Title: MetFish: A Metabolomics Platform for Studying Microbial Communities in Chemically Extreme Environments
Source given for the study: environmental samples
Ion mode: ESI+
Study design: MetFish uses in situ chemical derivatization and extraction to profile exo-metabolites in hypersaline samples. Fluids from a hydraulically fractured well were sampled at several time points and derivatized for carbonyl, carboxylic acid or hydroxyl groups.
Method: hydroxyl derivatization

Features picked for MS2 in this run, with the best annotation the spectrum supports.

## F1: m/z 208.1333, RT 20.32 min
# LARGE (over 25%)
166.087 [C9H12NO2+ (loss of C3H6)], 208.133 [C12H18NO2+ precursor]
# MEDIUM (5 to 25%)
151.063 [C8H9NO2+•], 193.110 [C11H15NO2+•]
# SMALL (up to 5%)
167.090
Annotation?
Composition C12H18NO2+; not identified further. Confidence 0.99.

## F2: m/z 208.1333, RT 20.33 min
# LARGE (over 25%)
166.086 [C9H12NO2+ (loss of C3H6)], 208.133 [C12H18NO2+ precursor]
# MEDIUM (5 to 25%)
151.063 [C8H9NO2+•], 193.110 [C11H15NO2+•]
# SMALL (up to 5%)
167.090
Annotation?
Composition C12H18NO2+; not identified further. Confidence 0.99.

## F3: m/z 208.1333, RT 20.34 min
# LARGE (over 25%)
166.087 [C9H12NO2+ (loss of C3H6)], 208.134 [C12H18NO2+ precursor]
# MEDIUM (5 to 25%)
151.063 [C8H9NO2+•], 193.110 [C11H15NO2+•]
# SMALL (up to 5%)
167.090
What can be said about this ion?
Composition C12H18NO2+; not identified further. Confidence 0.99.

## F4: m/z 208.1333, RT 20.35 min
# LARGE (over 25%)
166.087 [C9H12NO2+ (loss of C3H6)], 208.134 [C12H18NO2+ precursor]
# MEDIUM (5 to 25%)
151.063 [C8H9NO2+•], 193.110 [C11H15NO2+•]
# SMALL (up to 5%)
167.090
Identity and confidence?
Composition C12H18NO2+; not identified further. Confidence 0.99.

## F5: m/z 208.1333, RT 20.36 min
# LARGE (over 25%)
166.087 [C9H12NO2+ (loss of C3H6)], 208.134 [C12H18NO2+ precursor]
# MEDIUM (5 to 25%)
151.063 [C8H9NO2+•], 193.110 [C11H15NO2+•]
# SMALL (up to 5%)
167.090
Best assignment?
Composition C12H18NO2+; not identified further. Confidence 0.99.

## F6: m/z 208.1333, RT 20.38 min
# LARGE (over 25%)
166.087 [C9H12NO2+ (loss of C3H6)], 208.134 [C12H18NO2+ precursor]
# MEDIUM (5 to 25%)
151.063 [C8H9NO2+•], 193.110 [C11H15NO2+•]
# SMALL (up to 5%)
167.090
Which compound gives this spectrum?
Composition C12H18NO2+; not identified further. Confidence 0.99.

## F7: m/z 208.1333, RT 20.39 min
# LARGE (over 25%)
166.087 [C9H12NO2+ (loss of C3H6)], 208.134 [C12H18NO2+ precursor]
# MEDIUM (5 to 25%)
151.063 [C8H9NO2+•], 193.110 [C11H15NO2+•]
# SMALL (up to 5%)
167.090
What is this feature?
Composition C12H18NO2+; not identified further. Confidence 0.99.

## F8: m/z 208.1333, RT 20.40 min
# LARGE (over 25%)
166.087 [C9H12NO2+ (loss of C3H6)], 208.134 [C12H18NO2+ precursor]
# MEDIUM (5 to 25%)
151.063 [C8H9NO2+•], 193.110 [C11H15NO2+•]
# SMALL (up to 5%)
167.090
Identity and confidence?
Composition C12H18NO2+; not identified further. Confidence 0.99.

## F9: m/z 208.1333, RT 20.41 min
# LARGE (over 25%)
166.087 [C9H12NO2+ (loss of C3H6)], 208.134 [C12H18NO2+ precursor]
# MEDIUM (5 to 25%)
151.063 [C8H9NO2+•], 193.110 [C11H15NO2+•]
# SMALL (up to 5%)
167.090
Annotation?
Composition C12H18NO2+; not identified further. Confidence 0.99.

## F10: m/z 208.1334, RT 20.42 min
# LARGE (over 25%)
166.087 [C9H12NO2+ (loss of C3H6)], 208.134 [C12H18NO2+ precursor]
# MEDIUM (5 to 25%)
151.063 [C8H9NO2+•], 193.110 [C11H15NO2+•]
# SMALL (up to 5%)
167.090
What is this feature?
Composition C12H18NO2+; not identified further. Confidence 0.99.

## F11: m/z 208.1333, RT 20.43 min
# LARGE (over 25%)
166.087 [C9H12NO2+ (loss of C3H6)], 208.134 [C12H18NO2+ precursor]
# MEDIUM (5 to 25%)
151.063 [C8H9NO2+•], 193.110 [C11H15NO2+•]
# SMALL (up to 5%)
167.090
Best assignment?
Composition C12H18NO2+; not identified further. Confidence 0.99.

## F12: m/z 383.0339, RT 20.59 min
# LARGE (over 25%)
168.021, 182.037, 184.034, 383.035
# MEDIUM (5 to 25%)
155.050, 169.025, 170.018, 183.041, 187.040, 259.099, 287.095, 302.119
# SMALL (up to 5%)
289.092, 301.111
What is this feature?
No annotation.

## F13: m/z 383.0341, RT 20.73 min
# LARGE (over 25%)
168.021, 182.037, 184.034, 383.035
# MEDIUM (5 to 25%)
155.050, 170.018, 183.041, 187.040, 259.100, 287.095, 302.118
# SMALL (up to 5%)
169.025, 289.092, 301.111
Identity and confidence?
Unassigned.

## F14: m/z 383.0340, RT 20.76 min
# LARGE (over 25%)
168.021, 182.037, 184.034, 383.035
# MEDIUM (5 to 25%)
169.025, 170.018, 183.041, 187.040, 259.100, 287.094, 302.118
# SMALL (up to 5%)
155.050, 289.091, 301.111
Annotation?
Unassigned.

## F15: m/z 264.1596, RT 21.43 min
# LARGE (over 25%)
134.060 [C8H8NO+], 180.102 [C10H14NO2+ (loss of C5H8O)], 236.165 [C14H22NO2+ (loss of CO)]
# MEDIUM (5 to 25%)
57.071 [C4H9+], 109.029 [C6H5O2+], 124.040 [C6H6NO2+], 135.064, 137.096 [C9H13O+]
# SMALL (up to 5%)
95.050, 128.144, 237.168
What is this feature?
Composition C15H22NO3+; not identified further. Confidence 0.99.

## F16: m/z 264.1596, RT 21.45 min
# LARGE (over 25%)
134.060 [C8H8NO+], 180.102 [C10H14NO2+ (loss of C5H8O)], 236.165 [C14H22NO2+ (loss of CO)]
# MEDIUM (5 to 25%)
57.071 [C4H9+], 109.029 [C6H5O2+], 124.040 [C6H6NO2+], 135.064, 137.096 [C9H13O+]
# SMALL (up to 5%)
95.050, 109.102 [C8H13+], 128.144, 237.168, 264.161 [C15H22NO3+ precursor]
What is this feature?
Composition C15H22NO3+; not identified further. Confidence 0.99.

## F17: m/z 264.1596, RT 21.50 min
# LARGE (over 25%)
134.060 [C8H8NO+], 180.102 [C10H14NO2+ (loss of C5H8O)], 236.165 [C14H22NO2+ (loss of CO)]
# MEDIUM (5 to 25%)
57.071 [C4H9+], 109.029 [C6H5O2+], 124.040 [C6H6NO2+], 135.064, 137.096 [C9H13O+]
# SMALL (up to 5%)
109.102, 128.144, 237.168
What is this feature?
Composition C15H22NO3+; not identified further. Confidence 0.99.

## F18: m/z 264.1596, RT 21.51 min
# LARGE (over 25%)
134.060 [C8H8NO+], 180.102 [C10H14NO2+ (loss of C5H8O)], 236.165 [C14H22NO2+ (loss of CO)]
# MEDIUM (5 to 25%)
57.071 [C4H9+], 109.029 [C6H5O2+], 124.040 [C6H6NO2+], 135.064, 137.096 [C9H13O+]
# SMALL (up to 5%)
109.101, 128.144 [C8H18N+], 237.167
Best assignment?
Composition C15H22NO3+; not identified further. Confidence 0.99.

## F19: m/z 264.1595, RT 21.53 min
# LARGE (over 25%)
134.060 [C8H8NO+], 180.102 [C10H14NO2+ (loss of C5H8O)], 236.165
# MEDIUM (5 to 25%)
57.071 [C4H9+], 109.029 [C6H5O2+], 124.040 [C6H6NO2+], 135.064, 137.096 [C9H13O+]
# SMALL (up to 5%)
95.050, 98.007
Best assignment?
Composition C15H22NO3+; not identified further. Confidence 0.99.

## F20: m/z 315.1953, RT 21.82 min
# LARGE (over 25%)
187.112 [C13H15O+], 315.196 [C20H27O3+ precursor]
# MEDIUM (5 to 25%)
188.115, 199.112 [C14H15O+], 227.144 [C16H19O+ (loss of C4H8O2)], 269.190
# SMALL (up to 5%)
213.128 [C15H17O+]
Identity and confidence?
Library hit: 1,4a-dimethyl-9-oxo-7-propan-2-yl-3,4,10,10a-tetrahydro-2H-phenanthrene-1-carboxylic acid; C20H26O3; [M+H]+; CC(C)c1ccc2c(c1)C(=O)CC1C(C)(C(=O)O)CCCC21C. Stereochemistry is not determined. (Prenol lipids)
